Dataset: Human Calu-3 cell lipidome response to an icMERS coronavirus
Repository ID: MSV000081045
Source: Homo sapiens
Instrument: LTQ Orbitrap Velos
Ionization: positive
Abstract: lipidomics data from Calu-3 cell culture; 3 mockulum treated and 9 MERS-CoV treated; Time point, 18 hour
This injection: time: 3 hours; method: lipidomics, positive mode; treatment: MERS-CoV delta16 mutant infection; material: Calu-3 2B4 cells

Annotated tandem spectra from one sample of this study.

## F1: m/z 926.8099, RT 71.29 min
653.5480 47 C43H73O4+
625.5170 69 C41H69O4+
606.5516 34
605.5489 100 C39H73O4+
579.5330 75 C37H71O4+
341.3038 50 C21H41O3+
339.2884 37 C21H39O3+
269.2255 23 C20H29+
203.1787 49 C15H23+
133.1007 35 C10H13+
131.0851 31 C10H11+
121.1007 25 C9H13+
119.0851 34 C9H11+
117.0695 26 C9H9+
109.1007 32 C8H13+
105.0693 27 C8H9+
95.0849 49 C7H11+
91.0536 33 C7H7+
Interpretation: triacylglycerol; TG 56:5; C59H104O6; [M+NH4]+.

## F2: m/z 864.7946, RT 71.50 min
605.5479 11 C39H73O4+
591.5323 100 C38H71O4+
577.5167 82 C37H69O4+
565.5173 93 C36H69O4+
563.5019 13 C36H67O4+
551.5023 11 C35H67O4+
313.2725 5 C19H37O3+
311.2361 9 C22H31O+
265.2519 13 C18H33O+
239.2367 9 C16H31O+
137.1321 4 C10H17+
135.1162 6 C10H15+
123.1164 11 C9H15+
121.1004 5 C9H13+
111.1162 6 C8H15+
109.1007 16 C8H13+
97.1006 11 C7H13+
95.0849 18 C7H11+
Interpretation: Level 3: TG 51:1 | C54H102O6 | [M+NH4]+.

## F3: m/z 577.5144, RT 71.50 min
577.5169 100 C37H69O4+ (precursor)
265.2519 19 C18H33O+
247.2413 10 C18H31+
239.2363 13 C16H31O+
165.1633 6 C12H21+
163.1476 5 C12H19+
151.1476 7 C11H19+
149.1321 13 C11H17+
137.1321 10 C10H17+
135.1164 25 C10H15+
123.1164 21 C9H15+
121.1008 25 C9H13+
111.1163 12 C8H15+
109.1007 42 C8H13+
107.0851 8 C8H11+
97.1006 25 C7H13+
95.0849 59 C7H11+
93.0693 7 C7H9+
Interpretation: Composition C37H69O4+; not identified further. Class: Glycerolipids. Confidence 1.00.

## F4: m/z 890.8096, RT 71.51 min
617.5589 13
614.3752 12
591.5361 29
379.2759 11
311.2361 100 C22H31O+
293.2222 20
283.2414 18 C21H31+
269.2259 19 C20H29+
227.1805 13
213.1630 28 C16H21+
199.1476 17 C15H19+
171.1163 16 C13H15+
123.1164 21 C9H15+
121.1012 21 C9H13+
109.1008 29 C8H13+
97.1003 19 C7H13+
95.0847 32 C7H11+
93.0702 13 C7H9+
Interpretation: C56H108NO6+; most likely C56H104O6 as [M+NH4]+. No structure assigned. Class: Glycerolipids. Confidence 0.98.

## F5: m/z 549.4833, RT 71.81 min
549.4859 100 C35H65O4+ (precursor)
265.2515 6 C18H33O+
239.2363 7 C16H31O+
237.2205 10 C16H29O+
219.2104 8 C16H27+
211.2049 7 C14H27O+
151.1477 4 C11H19+
149.1321 7 C11H17+
139.1115 3 C9H15O+
137.1321 9 C10H17+
135.1165 17 C10H15+
123.1164 14 C9H15+
121.1007 17 C9H13+
111.1163 9 C8H15+
109.1007 22 C8H13+
107.0849 4 C8H11+
97.1006 16 C7H13+
95.0849 31 C7H11+
Interpretation: Composition C35H65O4+; not identified further. Class: Glycerolipids. Confidence 0.99.

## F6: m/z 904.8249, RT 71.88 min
631.5645 27 C41H75O4+
605.5486 100 C39H73O4+
603.5320 33 C39H71O4+
577.5174 37 C37H69O4+
293.2834 6 C20H37O+
265.2515 16 C18H33O+
247.2411 5 C18H31+
239.2364 3
149.1314 2
137.1322 2
135.1164 7 C10H15+
123.1166 5 C9H15+
121.1005 8 C9H13+
111.1166 5 C8H15+
109.1008 12 C8H13+
97.1008 7 C7H13+
95.0848 10 C7H11+
Interpretation: Lipid: TG 54:2 (C57H106O6, [M+NH4]+).

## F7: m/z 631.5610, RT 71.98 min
631.5643 100 C41H75O4+ (precursor)
293.2831 19 C20H37O+
275.2725 8 C20H35+
265.2520 18 C18H33O+
247.2413 9 C18H31+
163.1478 7 C12H19+
151.1477 4 C11H19+
149.1321 14 C11H17+
137.1321 7 C10H17+
135.1165 26 C10H15+
123.1164 14 C9H15+
121.1008 24 C9H13+
111.1164 13 C8H15+
109.1007 28 C8H13+
107.0851 7 C8H11+
97.1006 24 C7H13+
95.0850 38 C7H11+
93.0694 7 C7H9+
Interpretation: Ion formula probably C41H75O4+.

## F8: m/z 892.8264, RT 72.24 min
619.5632 57 C40H75O4+
607.5652 5 C39H75O4+
605.5488 61 C39H73O4+
593.5486 60 C38H73O4+
591.5325 100 C38H71O4+
579.5326 32 C37H71O4+
577.5172 21 C37H69O4+
565.5168 7 C36H69O4+
311.2359 9 C22H31O+
267.2655 5
265.2517 8 C18H33O+
239.2366 5 C16H31O+
137.1321 7 C10H17+
135.1163 7 C10H15+
123.1164 11 C9H15+
109.1007 19 C8H13+
97.1004 11 C7H13+
95.0850 20 C7H11+
Interpretation: Level 3: TG 53:1 | C56H106O6 | [M+NH4]+.

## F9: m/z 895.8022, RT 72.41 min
895.8055 28 C59H107O5+ (precursor)
653.5475 4
611.5379 5 C41H71O3+
565.5541 20 C37H73O3+
369.2777 9 C25H37O2+
313.2517 100 C22H33O+
295.2412 15 C22H31+
285.2573 5 C21H33+
215.1788 15 C16H23+
213.1633 4 C16H21+
201.1632 20 C15H21+
187.1478 6 C14H19+
173.1318 7 C13H17+
159.1163 7 C12H15+
145.1008 6 C11H13+
131.0853 6 C10H11+
109.1008 6 C8H13+
95.0850 6 C7H11+
Interpretation: C59H107O5+; most likely C59H106O5 as [M+H]+. No structure assigned. Class: Glycerolipids. Confidence 0.94.

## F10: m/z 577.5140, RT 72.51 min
577.5167 100 C37H69O4+ (precursor)
265.2517 16 C18H33O+
247.2410 7 C18H31+
239.2362 12 C16H31O+
165.1631 4 C12H21+
151.1475 4 C11H19+
149.1320 7 C11H17+
137.1321 6 C10H17+
135.1163 15 C10H15+
125.1320 3 C9H17+
123.1163 14 C9H15+
121.1006 15 C9H13+
111.1162 8 C8H15+
109.1006 28 C8H13+
107.0850 4 C8H11+
97.1005 17 C7H13+
95.0849 36 C7H11+
93.0692 4 C7H9+
Interpretation: Composition C37H69O4+; not identified further. Class: Glycerolipids. Confidence 1.00.

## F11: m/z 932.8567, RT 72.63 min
659.5952 34 C43H79O4+
633.5794 100 C41H77O4+
631.5635 45 C41H75O4+
605.5491 48 C39H73O4+
603.5319 22 C39H71O4+
577.5162 32 C37H69O4+
549.4843 6 C35H65O4+
293.2824 8 C20H37O+
265.2522 18 C18H33O+
247.2407 5 C18H31+
239.2367 5 C16H31O+
135.1165 10 C10H15+
123.1166 7 C9H15+
121.1006 11 C9H13+
111.1166 6 C8H15+
109.1006 11 C8H13+
97.1005 13 C7H13+
95.0849 18 C7H11+
Interpretation: Level 3: TG 56:2 | C59H110O6 | [M+NH4]+.

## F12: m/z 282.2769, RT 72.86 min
282.2782 100 C18H36NO+ (precursor)
265.2520 39 C18H33O+
247.2413 54 C18H31+
163.1478 16
149.1322 23 C11H17+
142.1223 12 C8H16NO+
139.1114 10 C9H15O+
135.1165 27 C10H15+
128.1066 18 C7H14NO+
125.0957 13 C8H13O+
121.1008 18 C9H13+
114.0909 24 C6H12NO+
111.1163 22 C8H15+
111.0800 12 C7H11O+
109.1008 17 C8H13+
100.0752 14 C5H10NO+
97.1006 33 C7H13+
95.0850 20 C7H11+
Interpretation: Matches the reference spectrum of FA 18:1 amide: C18H35NO, ion [M+H]+. Belongs to fatty acid amide.
